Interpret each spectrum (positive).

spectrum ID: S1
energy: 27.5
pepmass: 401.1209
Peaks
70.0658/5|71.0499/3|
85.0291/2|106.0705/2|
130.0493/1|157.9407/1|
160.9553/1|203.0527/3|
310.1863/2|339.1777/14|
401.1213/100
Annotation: No confident match or formula.

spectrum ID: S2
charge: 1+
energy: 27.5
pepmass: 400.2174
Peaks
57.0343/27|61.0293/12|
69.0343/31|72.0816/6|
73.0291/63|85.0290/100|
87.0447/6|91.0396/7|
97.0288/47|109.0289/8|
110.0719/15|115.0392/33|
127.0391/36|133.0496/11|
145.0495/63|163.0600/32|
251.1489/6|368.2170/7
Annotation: Likely formula C16H30O10 ([M+NH4]+, ion C16H34NO10+). Class: Fatty Acyls.
Peak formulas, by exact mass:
- m/z 251.1489 C11H23O6+ loss of C5H11NO4
- m/z 163.0600 C6H11O5+
- m/z 145.0495 C6H9O4+
- m/z 133.0496 C5H9O4+
- m/z 127.0391 C6H7O3+
- m/z 115.0392 C5H7O3+
- m/z 109.0289 C6H5O2+
- m/z 97.0288 C5H5O2+
- m/z 91.0396 C3H7O3+
- m/z 87.0447 C4H7O2+
- m/z 85.0290 C4H5O2+
- m/z 73.0291 C3H5O2+
- m/z 69.0343 C4H5O+
- m/z 61.0293 C2H5O2+
- m/z 57.0343 C3H5O+
Possible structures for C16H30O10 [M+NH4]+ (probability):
- CC(C)CCOC1OC(COC2OCC(O)C(O)C2O)C(O)C(O)C1O (0.10)
- CCCCCOC1OC(COC2OCC(O)C(O)C2O)C(O)C(O)C1O (in silico) (0.08)
- none of these (0.82)

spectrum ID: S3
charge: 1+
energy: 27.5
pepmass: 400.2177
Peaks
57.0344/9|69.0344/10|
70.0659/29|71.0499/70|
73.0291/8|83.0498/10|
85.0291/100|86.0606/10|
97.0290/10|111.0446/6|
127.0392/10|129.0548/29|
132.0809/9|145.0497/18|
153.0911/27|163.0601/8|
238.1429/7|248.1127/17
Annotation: Composition C16H34NO10+; not identified further.
Peak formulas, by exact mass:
- m/z 163.0601 C6H11O5+
- m/z 153.0911 C9H13O2+
- m/z 145.0497 C6H9O4+
- m/z 129.0548 C6H9O3+
- m/z 127.0392 C6H7O3+
- m/z 111.0446 C6H7O2+
- m/z 97.0290 C5H5O2+
- m/z 85.0291 C4H5O2+
- m/z 83.0498 C5H7O+
- m/z 73.0291 C3H5O2+
- m/z 71.0499 C4H7O+
- m/z 69.0344 C4H5O+
- m/z 57.0344 C3H5O+

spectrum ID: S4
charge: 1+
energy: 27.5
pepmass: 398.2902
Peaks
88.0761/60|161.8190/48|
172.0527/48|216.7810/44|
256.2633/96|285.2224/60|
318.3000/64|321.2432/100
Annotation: Composition C22H40NO5+; not identified further.
Peak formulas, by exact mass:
- m/z 321.2432 C20H33O3+ loss of C2H7NO2
- m/z 285.2224 C20H29O+ loss of C2H11NO4
- m/z 256.2633 C16H34NO+ loss of C6H6O4
- m/z 172.0527 C11H8O2+•

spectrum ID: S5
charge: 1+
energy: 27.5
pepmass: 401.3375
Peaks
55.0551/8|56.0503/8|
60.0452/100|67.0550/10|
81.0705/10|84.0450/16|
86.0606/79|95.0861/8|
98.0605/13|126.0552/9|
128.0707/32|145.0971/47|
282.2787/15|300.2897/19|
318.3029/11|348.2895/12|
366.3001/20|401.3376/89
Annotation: Composition C22H45N2O4+; not identified further.
Peak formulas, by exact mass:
- m/z 401.3376 precursor
- m/z 366.3001 C22H40NO3+ loss of H2O + NH3
- m/z 348.2895 C22H38NO2+ loss of 2 H2O + NH3
- m/z 318.3029 C21H38N2+•
- m/z 300.2897 C18H38NO2+ loss of C4H7NO2
- m/z 282.2787 C18H36NO+ loss of C4H9NO3
- m/z 145.0971 C6H13N2O2+
- m/z 128.0707 C6H10NO2+
- m/z 126.0552 C6H8NO2+
- m/z 98.0605 C5H8NO+
- m/z 95.0861 C7H11+
- m/z 86.0606 C4H8NO+
- m/z 84.0450 C4H6NO+
- m/z 81.0705 C6H9+
- m/z 67.0550 C5H7+
- m/z 60.0452 C2H6NO+
- m/z 56.0503 C3H6N+
- m/z 55.0551 C4H7+

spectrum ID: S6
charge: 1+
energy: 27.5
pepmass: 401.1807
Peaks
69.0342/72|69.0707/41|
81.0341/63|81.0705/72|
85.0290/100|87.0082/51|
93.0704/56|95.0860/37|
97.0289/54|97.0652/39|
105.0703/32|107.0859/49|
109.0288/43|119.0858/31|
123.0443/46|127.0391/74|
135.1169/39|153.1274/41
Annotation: Likely formula C19H28O9 ([M+H]+, ion C19H29O9+).
Peak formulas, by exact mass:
- m/z 153.1274 C10H17O+
- m/z 135.1169 C10H15+
- m/z 127.0391 C6H7O3+
- m/z 123.0443 C7H7O2+
- m/z 119.0858 C9H11+
- m/z 109.0288 C6H5O2+
- m/z 107.0859 C8H11+
- m/z 105.0703 C8H9+
- m/z 97.0652 C6H9O+
- m/z 97.0289 C5H5O2+
- m/z 95.0860 C7H11+
- m/z 93.0704 C7H9+
- m/z 87.0082 C3H3O3+
- m/z 85.0290 C4H5O2+
- m/z 81.0705 C6H9+
- m/z 81.0341 C5H5O+
- m/z 69.0707 C5H9+
- m/z 69.0342 C4H5O+

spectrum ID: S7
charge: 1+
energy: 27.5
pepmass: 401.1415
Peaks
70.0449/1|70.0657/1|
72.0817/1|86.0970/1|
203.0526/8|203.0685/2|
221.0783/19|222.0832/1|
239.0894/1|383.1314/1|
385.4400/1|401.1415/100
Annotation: Likely formula C16H26O10 ([M+Na]+, ion C16H26NaO10+). Class: Prenol lipids.
Peak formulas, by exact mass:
- m/z 401.1415 precursor
- m/z 383.1314 C16H24NaO9+ loss of H2O
- m/z 239.0894 C10H16NaO5+ loss of C6H10O5
- m/z 221.0783 C10H14NaO4+ loss of C6H12O6
- m/z 203.0685 C10H12NaO3+ loss of C6H14O7
- m/z 203.0526 C6H12NaO6+ loss of C10H14O4

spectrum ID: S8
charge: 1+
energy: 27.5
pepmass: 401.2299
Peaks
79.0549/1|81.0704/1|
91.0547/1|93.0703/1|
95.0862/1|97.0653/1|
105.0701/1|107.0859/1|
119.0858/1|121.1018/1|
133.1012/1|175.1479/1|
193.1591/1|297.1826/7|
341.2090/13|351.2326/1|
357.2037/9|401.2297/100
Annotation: Likely formula C22H34O5 ([M+Na]+, ion C22H34NaO5+).
Peak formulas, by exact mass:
- m/z 401.2297 precursor
- m/z 357.2037 C20H30NaO4+ loss of C2H4O
- m/z 341.2090 C20H30NaO3+ loss of C2H4O2
- m/z 297.1826 C18H26NaO2+ loss of C4H8O3
- m/z 193.1591 C13H21O+
- m/z 175.1479 C13H19+
- m/z 133.1012 C10H13+
- m/z 121.1018 C9H13+
- m/z 119.0858 C9H11+
- m/z 107.0859 C8H11+
- m/z 105.0701 C8H9+
- m/z 97.0653 C6H9O+
- m/z 95.0862 C7H11+
- m/z 93.0703 C7H9+
- m/z 91.0547 C7H7+
- m/z 81.0704 C6H9+
- m/z 79.0549 C6H7+

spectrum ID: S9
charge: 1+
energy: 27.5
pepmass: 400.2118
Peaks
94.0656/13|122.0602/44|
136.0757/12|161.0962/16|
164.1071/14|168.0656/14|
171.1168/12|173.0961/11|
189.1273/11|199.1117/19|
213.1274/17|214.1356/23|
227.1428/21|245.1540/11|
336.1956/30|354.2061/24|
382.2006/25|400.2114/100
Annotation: Composition C23H30NO5+; not identified further.
Peak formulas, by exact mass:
- m/z 400.2114 precursor
- m/z 382.2006 C23H28NO4+ loss of H2O
- m/z 354.2061 C22H28NO3+ loss of CH2O2
- m/z 336.1956 C22H26NO2+ loss of CH2O2 + H2O
- m/z 245.1540 C16H21O2+ loss of C7H9NO3
- m/z 227.1428 C16H19O+ loss of C7H11NO4
- m/z 214.1356 C15H18O+•
- m/z 213.1274 C15H17O+ loss of C8H13NO4
- m/z 199.1117 C14H15O+
- m/z 189.1273 C13H17O+
- m/z 173.0961 C12H13O+
- m/z 171.1168 C13H15+
- m/z 168.0656 C8H10NO3+
- m/z 164.1071 C10H14NO+
- m/z 161.0962 C11H13O+
- m/z 136.0757 C8H10NO+
- m/z 122.0602 C7H8NO+
- m/z 94.0656 C6H8N+

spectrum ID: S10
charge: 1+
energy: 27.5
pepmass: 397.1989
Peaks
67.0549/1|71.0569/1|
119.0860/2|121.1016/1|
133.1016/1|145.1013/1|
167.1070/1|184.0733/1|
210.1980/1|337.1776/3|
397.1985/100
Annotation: Likely formula C22H30O5 ([M+Na]+, ion C22H30NaO5+).
Peak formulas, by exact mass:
- m/z 397.1985 precursor
- m/z 337.1776 C20H26NaO3+ loss of C2H4O2
- m/z 184.0733 C9H12O4+•
- m/z 167.1070 C10H15O2+
- m/z 145.1013 C11H13+
- m/z 133.1016 C10H13+
- m/z 121.1016 C9H13+
- m/z 119.0860 C9H11+
- m/z 67.0549 C5H7+
Possible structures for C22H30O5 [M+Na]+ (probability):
- C=C1C(=O)OC2C1CC1OC1(C)CCC=C(C)CCC=C(C)C2OC(C)=O (0.26)
- C=C1C(=O)OC2C=C(C)CCC=C(C)CCC3OC3(C)C(OC(C)=O)CC12 (0.08)
- crassocolide F, C=C1C(=O)OC2CC3(C)OC3CCC(C)=CCC(OC(C)=O)C(C)=CCC12 (0.06)
- CC(=O)OC1CCC2(C)C(CCC34OC3C3=C(C)C(=O)OC3CC24)C1(C)C (0.03)
- none of these (0.57)

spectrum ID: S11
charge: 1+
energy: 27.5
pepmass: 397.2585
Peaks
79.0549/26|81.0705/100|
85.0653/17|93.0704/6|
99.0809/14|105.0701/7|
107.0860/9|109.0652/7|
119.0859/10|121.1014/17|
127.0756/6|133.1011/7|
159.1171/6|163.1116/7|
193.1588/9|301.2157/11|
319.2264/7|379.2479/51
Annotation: Composition C22H37O6+; not identified further.
Peak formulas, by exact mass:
- m/z 379.2479 C22H35O5+ loss of H2O
- m/z 319.2264 C20H31O3+ loss of C2H6O3
- m/z 301.2157 C20H29O2+ loss of C2H8O4
- m/z 193.1588 C13H21O+
- m/z 163.1116 C11H15O+
- m/z 159.1171 C12H15+
- m/z 133.1011 C10H13+
- m/z 127.0756 C7H11O2+
- m/z 121.1014 C9H13+
- m/z 119.0859 C9H11+
- m/z 109.0652 C7H9O+
- m/z 107.0860 C8H11+
- m/z 105.0701 C8H9+
- m/z 99.0809 C6H11O+
- m/z 93.0704 C7H9+
- m/z 85.0653 C5H9O+
- m/z 81.0705 C6H9+
- m/z 79.0549 C6H7+

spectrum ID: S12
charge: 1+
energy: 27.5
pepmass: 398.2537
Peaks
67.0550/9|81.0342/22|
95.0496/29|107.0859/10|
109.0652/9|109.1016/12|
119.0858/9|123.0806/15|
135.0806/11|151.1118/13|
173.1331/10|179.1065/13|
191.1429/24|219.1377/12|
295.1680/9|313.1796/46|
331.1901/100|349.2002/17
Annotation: Likely formula C21H32O6 ([M+NH4]+, ion C21H36NO6+).
Peak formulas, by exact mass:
- m/z 331.1901 C20H27O4+ loss of CH9NO2
- m/z 313.1796 C20H25O3+ loss of CH11NO3
- m/z 219.1377 C14H19O2+ loss of C7H17NO4
- m/z 191.1429 C13H19O+
- m/z 179.1065 C11H15O2+
- m/z 173.1331 C13H17+
- m/z 151.1118 C10H15O+
- m/z 135.0806 C9H11O+
- m/z 123.0806 C8H11O+
- m/z 119.0858 C9H11+
- m/z 109.1016 C8H13+
- m/z 109.0652 C7H9O+
- m/z 107.0859 C8H11+
- m/z 95.0496 C6H7O+
- m/z 81.0342 C5H5O+
- m/z 67.0550 C5H7+

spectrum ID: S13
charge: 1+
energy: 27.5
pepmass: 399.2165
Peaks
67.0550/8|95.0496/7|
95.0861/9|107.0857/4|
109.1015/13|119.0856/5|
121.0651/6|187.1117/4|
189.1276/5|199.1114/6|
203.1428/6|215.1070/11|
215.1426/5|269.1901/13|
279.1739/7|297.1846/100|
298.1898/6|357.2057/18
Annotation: Composition C24H31O5+; not identified further.
Peak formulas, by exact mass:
- m/z 357.2057 C22H29O4+ loss of C2H2O
- m/z 297.1846 C20H25O2+ loss of C4H6O3
- m/z 279.1739 C20H23O+ loss of C4H8O4
- m/z 269.1901 C19H25O+ loss of C5H6O4
- m/z 215.1426 C15H19O+ loss of C9H12O4
- m/z 215.1070 C14H15O2+ loss of C10H16O3
- m/z 203.1428 C14H19O+ loss of C10H12O4
- m/z 199.1114 C14H15O+
- m/z 189.1276 C13H17O+
- m/z 187.1117 C13H15O+
- m/z 121.0651 C8H9O+
- m/z 119.0856 C9H11+
- m/z 109.1015 C8H13+
- m/z 95.0861 C7H11+
- m/z 95.0496 C6H7O+
- m/z 67.0550 C5H7+

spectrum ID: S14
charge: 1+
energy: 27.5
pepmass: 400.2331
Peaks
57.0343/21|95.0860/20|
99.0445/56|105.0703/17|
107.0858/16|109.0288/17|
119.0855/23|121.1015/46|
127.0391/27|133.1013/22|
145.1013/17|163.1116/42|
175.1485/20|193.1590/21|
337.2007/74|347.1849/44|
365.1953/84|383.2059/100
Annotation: Likely formula C20H30O7 ([M+NH4]+, ion C20H34NO7+).
Peak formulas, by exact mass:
- m/z 383.2059 C20H31O7+ loss of NH3
- m/z 365.1953 C20H29O6+ loss of H2O + NH3
- m/z 347.1849 C20H27O5+ loss of 2 H2O + NH3
- m/z 337.2007 C19H29O5+ loss of CH5NO2
- m/z 193.1590 C13H21O+
- m/z 175.1485 C13H19+
- m/z 163.1116 C11H15O+
- m/z 145.1013 C11H13+
- m/z 133.1013 C10H13+
- m/z 127.0391 C6H7O3+
- m/z 121.1015 C9H13+
- m/z 119.0855 C9H11+
- m/z 109.0288 C6H5O2+
- m/z 107.0858 C8H11+
- m/z 105.0703 C8H9+
- m/z 99.0445 C5H7O2+
- m/z 95.0860 C7H11+
- m/z 57.0343 C3H5O+

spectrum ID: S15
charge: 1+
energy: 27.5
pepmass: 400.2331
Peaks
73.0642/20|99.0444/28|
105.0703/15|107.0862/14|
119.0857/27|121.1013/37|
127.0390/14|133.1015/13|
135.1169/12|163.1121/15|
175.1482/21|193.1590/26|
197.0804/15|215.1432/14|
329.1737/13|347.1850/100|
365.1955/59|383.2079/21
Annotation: Composition C20H34NO7+; not identified further.
Peak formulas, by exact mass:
- m/z 383.2079 C20H31O7+ loss of NH3
- m/z 365.1955 C20H29O6+ loss of H2O + NH3
- m/z 347.1850 C20H27O5+ loss of 2 H2O + NH3
- m/z 215.1432 C15H19O+ loss of C5H15NO6
- m/z 197.0804 C10H13O4+
- m/z 193.1590 C13H21O+
- m/z 175.1482 C13H19+
- m/z 163.1121 C11H15O+
- m/z 135.1169 C10H15+
- m/z 133.1015 C10H13+
- m/z 127.0390 C6H7O3+
- m/z 121.1013 C9H13+
- m/z 119.0857 C9H11+
- m/z 107.0862 C8H11+
- m/z 105.0703 C8H9+
- m/z 99.0444 C5H7O2+
- m/z 73.0642 C4H9O+

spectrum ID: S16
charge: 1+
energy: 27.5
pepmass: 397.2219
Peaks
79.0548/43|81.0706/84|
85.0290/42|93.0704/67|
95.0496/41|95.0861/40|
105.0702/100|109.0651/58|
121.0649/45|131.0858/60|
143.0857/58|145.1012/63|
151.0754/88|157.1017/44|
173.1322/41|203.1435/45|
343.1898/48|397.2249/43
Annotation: Composition C21H33O7+; not identified further.
Peak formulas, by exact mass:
- m/z 397.2249 precursor
- m/z 343.1898 C21H27O4+ loss of 3 H2O
- m/z 203.1435 C14H19O+ loss of C7H14O6
- m/z 173.1322 C13H17+
- m/z 157.1017 C12H13+
- m/z 151.0754 C9H11O2+
- m/z 145.1012 C11H13+
- m/z 143.0857 C11H11+
- m/z 131.0858 C10H11+
- m/z 121.0649 C8H9O+
- m/z 109.0651 C7H9O+
- m/z 105.0702 C8H9+
- m/z 95.0861 C7H11+
- m/z 95.0496 C6H7O+
- m/z 93.0704 C7H9+
- m/z 85.0290 C4H5O2+
- m/z 81.0706 C6H9+
- m/z 79.0548 C6H7+

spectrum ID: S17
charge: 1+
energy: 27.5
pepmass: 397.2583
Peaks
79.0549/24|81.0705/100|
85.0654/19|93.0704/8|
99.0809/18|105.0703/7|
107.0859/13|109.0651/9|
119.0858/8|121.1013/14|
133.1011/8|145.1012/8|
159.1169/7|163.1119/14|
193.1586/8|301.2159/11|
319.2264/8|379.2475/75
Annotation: Composition C22H37O6+; not identified further.
Peak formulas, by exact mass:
- m/z 379.2475 C22H35O5+ loss of H2O
- m/z 319.2264 C20H31O3+ loss of C2H6O3
- m/z 301.2159 C20H29O2+ loss of C2H8O4
- m/z 193.1586 C13H21O+
- m/z 163.1119 C11H15O+
- m/z 159.1169 C12H15+
- m/z 145.1012 C11H13+
- m/z 133.1011 C10H13+
- m/z 121.1013 C9H13+
- m/z 119.0858 C9H11+
- m/z 109.0651 C7H9O+
- m/z 107.0859 C8H11+
- m/z 105.0703 C8H9+
- m/z 99.0809 C6H11O+
- m/z 93.0704 C7H9+
- m/z 85.0654 C5H9O+
- m/z 81.0705 C6H9+
- m/z 79.0549 C6H7+

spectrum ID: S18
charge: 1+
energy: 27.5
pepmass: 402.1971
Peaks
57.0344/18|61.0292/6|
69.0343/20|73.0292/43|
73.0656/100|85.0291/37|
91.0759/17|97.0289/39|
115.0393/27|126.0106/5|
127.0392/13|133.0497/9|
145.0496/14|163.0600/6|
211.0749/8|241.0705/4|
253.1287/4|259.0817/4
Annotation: Likely formula C15H28O11 ([M+NH4]+, ion C15H32NO11+).
Peak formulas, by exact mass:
- m/z 253.1287 C10H21O7+ loss of C5H11NO4
- m/z 211.0749 C14H11O2+ loss of CH21NO9
- m/z 163.0600 C6H11O5+
- m/z 145.0496 C6H9O4+
- m/z 133.0497 C5H9O4+
- m/z 127.0392 C6H7O3+
- m/z 115.0393 C5H7O3+
- m/z 97.0289 C5H5O2+
- m/z 91.0759 C4H11O2+
- m/z 85.0291 C4H5O2+
- m/z 73.0656 C4H9O+
- m/z 73.0292 C3H5O2+
- m/z 69.0343 C4H5O+
- m/z 61.0292 C2H5O2+
- m/z 57.0344 C3H5O+

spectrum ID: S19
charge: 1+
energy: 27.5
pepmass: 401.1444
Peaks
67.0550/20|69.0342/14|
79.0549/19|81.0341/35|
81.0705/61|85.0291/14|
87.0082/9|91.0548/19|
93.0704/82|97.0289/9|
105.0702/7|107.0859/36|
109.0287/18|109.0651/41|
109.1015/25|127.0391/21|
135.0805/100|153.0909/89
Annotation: Likely formula C18H24O10 ([M+H]+, ion C18H25O10+).
Peak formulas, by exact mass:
- m/z 153.0909 C9H13O2+
- m/z 135.0805 C9H11O+
- m/z 127.0391 C6H7O3+
- m/z 109.1015 C8H13+
- m/z 109.0651 C7H9O+
- m/z 109.0287 C6H5O2+
- m/z 107.0859 C8H11+
- m/z 105.0702 C8H9+
- m/z 97.0289 C5H5O2+
- m/z 93.0704 C7H9+
- m/z 91.0548 C7H7+
- m/z 87.0082 C3H3O3+
- m/z 85.0291 C4H5O2+
- m/z 81.0705 C6H9+
- m/z 81.0341 C5H5O+
- m/z 79.0549 C6H7+
- m/z 69.0342 C4H5O+
- m/z 67.0550 C5H7+

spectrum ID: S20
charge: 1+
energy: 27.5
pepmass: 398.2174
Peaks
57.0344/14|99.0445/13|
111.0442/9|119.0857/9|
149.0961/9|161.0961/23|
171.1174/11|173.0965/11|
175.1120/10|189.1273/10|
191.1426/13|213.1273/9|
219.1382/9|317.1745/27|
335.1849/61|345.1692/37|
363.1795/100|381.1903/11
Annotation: Likely formula C20H28O7 ([M+NH4]+, ion C20H32NO7+).
Peak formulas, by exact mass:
- m/z 381.1903 C20H29O7+ loss of NH3
- m/z 363.1795 C20H27O6+ loss of H2O + NH3
- m/z 345.1692 C20H25O5+ loss of 2 H2O + NH3
- m/z 335.1849 C19H27O5+ loss of CH5NO2
- m/z 317.1745 C19H25O4+ loss of CH7NO3
- m/z 219.1382 C14H19O2+ loss of C6H13NO5
- m/z 213.1273 C15H17O+ loss of C5H15NO6
- m/z 191.1426 C13H19O+
- m/z 189.1273 C13H17O+
- m/z 175.1120 C12H15O+
- m/z 173.0965 C12H13O+
- m/z 171.1174 C13H15+
- m/z 161.0961 C11H13O+
- m/z 149.0961 C10H13O+
- m/z 119.0857 C9H11+
- m/z 111.0442 C6H7O2+
- m/z 99.0445 C5H7O2+
- m/z 57.0344 C3H5O+

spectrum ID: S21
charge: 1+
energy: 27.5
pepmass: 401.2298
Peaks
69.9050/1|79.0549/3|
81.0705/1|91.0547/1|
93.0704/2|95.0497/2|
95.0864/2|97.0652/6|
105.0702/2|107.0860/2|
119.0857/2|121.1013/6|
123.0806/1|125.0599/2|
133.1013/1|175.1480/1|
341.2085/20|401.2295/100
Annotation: Likely formula C22H34O5 ([M+Na]+, ion C22H34NaO5+).
Peak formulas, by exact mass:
- m/z 401.2295 precursor
- m/z 341.2085 C20H30NaO3+ loss of C2H4O2
- m/z 175.1480 C13H19+
- m/z 133.1013 C10H13+
- m/z 125.0599 C7H9O2+
- m/z 123.0806 C8H11O+
- m/z 121.1013 C9H13+
- m/z 119.0857 C9H11+
- m/z 107.0860 C8H11+
- m/z 105.0702 C8H9+
- m/z 97.0652 C6H9O+
- m/z 95.0864 C7H11+
- m/z 95.0497 C6H7O+
- m/z 93.0704 C7H9+
- m/z 91.0547 C7H7+
- m/z 81.0705 C6H9+
- m/z 79.0549 C6H7+

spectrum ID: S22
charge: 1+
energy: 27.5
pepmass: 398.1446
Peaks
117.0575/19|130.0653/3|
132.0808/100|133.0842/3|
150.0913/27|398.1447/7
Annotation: Formula only (level 4): ion C18H24NO9+; adduct uncertain.
Peak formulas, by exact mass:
- m/z 398.1447 precursor
- m/z 150.0913 C9H12NO+
- m/z 132.0808 C9H10N+
- m/z 117.0575 C8H7N+•

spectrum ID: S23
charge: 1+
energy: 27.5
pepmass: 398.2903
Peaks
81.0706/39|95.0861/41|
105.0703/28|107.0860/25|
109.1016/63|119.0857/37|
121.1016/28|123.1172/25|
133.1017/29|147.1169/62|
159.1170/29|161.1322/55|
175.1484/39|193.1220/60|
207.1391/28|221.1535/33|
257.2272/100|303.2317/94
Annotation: Likely formula C22H36O5 ([M+NH4]+, ion C22H40NO5+). Class: Prenol lipids.
Peak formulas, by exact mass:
- m/z 303.2317 C20H31O2+ loss of C2H9NO3
- m/z 257.2272 C19H29+ loss of C3H11NO5
- m/z 221.1535 C14H21O2+ loss of C8H19NO3
- m/z 207.1391 C13H19O2+ loss of C9H21NO3
- m/z 193.1220 C12H17O2+
- m/z 175.1484 C13H19+
- m/z 161.1322 C12H17+
- m/z 159.1170 C12H15+
- m/z 147.1169 C11H15+
- m/z 133.1017 C10H13+
- m/z 123.1172 C9H15+
- m/z 121.1016 C9H13+
- m/z 119.0857 C9H11+
- m/z 109.1016 C8H13+
- m/z 107.0860 C8H11+
- m/z 105.0703 C8H9+
- m/z 95.0861 C7H11+
- m/z 81.0706 C6H9+

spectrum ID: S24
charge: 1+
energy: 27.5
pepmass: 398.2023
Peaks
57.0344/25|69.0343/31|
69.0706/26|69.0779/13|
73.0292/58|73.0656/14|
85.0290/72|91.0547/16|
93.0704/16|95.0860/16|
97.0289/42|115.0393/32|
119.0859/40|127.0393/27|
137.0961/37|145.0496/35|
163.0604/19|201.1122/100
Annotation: Likely formula C16H28O10 ([M+NH4]+, ion C16H32NO10+).
Peak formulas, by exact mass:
- m/z 201.1122 C10H17O4+ loss of C6H15NO6
- m/z 163.0604 C6H11O5+
- m/z 145.0496 C6H9O4+
- m/z 137.0961 C9H13O+
- m/z 127.0393 C6H7O3+
- m/z 119.0859 C9H11+
- m/z 115.0393 C5H7O3+
- m/z 97.0289 C5H5O2+
- m/z 95.0860 C7H11+
- m/z 93.0704 C7H9+
- m/z 91.0547 C7H7+
- m/z 85.0290 C4H5O2+
- m/z 73.0656 C4H9O+
- m/z 73.0292 C3H5O2+
- m/z 69.0706 C5H9+
- m/z 69.0343 C4H5O+
- m/z 57.0344 C3H5O+

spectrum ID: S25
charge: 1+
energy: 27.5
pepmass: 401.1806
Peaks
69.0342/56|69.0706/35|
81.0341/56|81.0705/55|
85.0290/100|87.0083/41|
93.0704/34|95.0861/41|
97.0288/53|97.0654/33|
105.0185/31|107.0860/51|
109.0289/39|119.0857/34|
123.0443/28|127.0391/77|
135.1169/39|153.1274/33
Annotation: Likely formula C19H28O9 ([M+H]+, ion C19H29O9+).
Peak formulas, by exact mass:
- m/z 153.1274 C10H17O+
- m/z 135.1169 C10H15+
- m/z 127.0391 C6H7O3+
- m/z 123.0443 C7H7O2+
- m/z 119.0857 C9H11+
- m/z 109.0289 C6H5O2+
- m/z 107.0860 C8H11+
- m/z 105.0185 C3H5O4+
- m/z 97.0654 C6H9O+
- m/z 97.0288 C5H5O2+
- m/z 95.0861 C7H11+
- m/z 93.0704 C7H9+
- m/z 87.0083 C3H3O3+
- m/z 85.0290 C4H5O2+
- m/z 81.0705 C6H9+
- m/z 81.0341 C5H5O+
- m/z 69.0706 C5H9+
- m/z 69.0342 C4H5O+

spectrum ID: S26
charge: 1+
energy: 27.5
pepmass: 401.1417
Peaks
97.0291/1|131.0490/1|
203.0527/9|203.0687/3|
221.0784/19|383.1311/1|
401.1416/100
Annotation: Likely formula C16H26O10 ([M+Na]+, ion C16H26NaO10+). Class: Prenol lipids.
Peak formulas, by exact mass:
- m/z 401.1416 precursor
- m/z 221.0784 C10H14NaO4+ loss of C6H12O6
- m/z 203.0687 C10H12NaO3+ loss of C6H14O7
- m/z 203.0527 C6H12NaO6+ loss of C10H14O4
- m/z 131.0490 C9H7O+

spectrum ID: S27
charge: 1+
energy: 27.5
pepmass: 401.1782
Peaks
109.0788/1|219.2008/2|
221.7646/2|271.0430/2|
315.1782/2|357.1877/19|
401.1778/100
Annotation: Likely formula C17H30O9 ([M+Na]+, ion C17H30NaO9+).
Peak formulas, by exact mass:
- m/z 401.1778 precursor
- m/z 357.1877 C16H30NaO7+ loss of CO2
- m/z 315.1782 C14H28NaO6+ loss of C3H2O3
- m/z 271.0430 C9H12NaO8+ loss of C8H18O
Possible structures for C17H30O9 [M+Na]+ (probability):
- CCCCCCCCOC1OC(COC(=O)CC(=O)O)C(O)C(O)C1O (in silico) (0.20)
- none of these (0.80)

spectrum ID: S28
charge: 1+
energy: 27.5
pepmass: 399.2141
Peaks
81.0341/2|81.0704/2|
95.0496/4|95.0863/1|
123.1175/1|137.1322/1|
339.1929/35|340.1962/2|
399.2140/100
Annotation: Likely formula C22H32O5 ([M+Na]+, ion C22H32NaO5+).
Peak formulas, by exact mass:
- m/z 399.2140 precursor
- m/z 339.1929 C20H28NaO3+ loss of C2H4O2
- m/z 95.0496 C6H7O+
- m/z 81.0704 C6H9+
- m/z 81.0341 C5H5O+

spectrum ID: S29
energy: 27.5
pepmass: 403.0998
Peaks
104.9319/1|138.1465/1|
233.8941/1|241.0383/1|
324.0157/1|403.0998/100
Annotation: Not annotated.

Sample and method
Organism listed for the study: Leonurus japonicus
MS platform: Q Exactive
Project: Reference metabolome of Leonurus japonicus, several tissues, redundant spectra removed
